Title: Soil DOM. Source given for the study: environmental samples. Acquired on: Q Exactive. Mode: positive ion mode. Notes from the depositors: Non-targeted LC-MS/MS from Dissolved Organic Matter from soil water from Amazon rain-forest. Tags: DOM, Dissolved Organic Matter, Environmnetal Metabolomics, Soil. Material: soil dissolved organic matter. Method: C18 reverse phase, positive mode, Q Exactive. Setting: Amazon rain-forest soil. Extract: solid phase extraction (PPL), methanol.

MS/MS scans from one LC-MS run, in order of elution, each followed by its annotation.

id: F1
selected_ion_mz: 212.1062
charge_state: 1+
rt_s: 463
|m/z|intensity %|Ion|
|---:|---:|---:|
|88.952|3||
|91.054|100|C7H7+|
|105.033|21|C7H5O+|
|212.106|26|precursor|
Annotation: Ion formula C14H14NO+; adduct and structure open. Class: Benzene and substituted derivatives.

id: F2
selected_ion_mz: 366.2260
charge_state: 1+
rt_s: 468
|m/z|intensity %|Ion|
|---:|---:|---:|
|110.060|43|C6H8NO+|
|136.075|27|C8H10NO+|
|164.070|22|C9H10NO2+|
|202.122|21|C13H16NO+|
|230.117|35||
|248.127|100|C14H18NO3+|
|266.138|68|C14H20NO4+|
|343.112|20||
|348.216|69|C20H30NO4+|
|366.227|56|precursor|
Annotation: Ion formula C20H32NO5+; adduct and structure open.

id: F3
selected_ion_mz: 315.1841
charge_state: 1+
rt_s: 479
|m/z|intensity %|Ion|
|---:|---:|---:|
|91.054|50|C7H7+|
|106.065|10|C7H8N+|
|166.077|2||
|181.100|13|C14H13+|
|198.127|3|C14H16N+|
|315.184|100|precursor|
Annotation: Ion formula C22H23N2+; adduct and structure open.
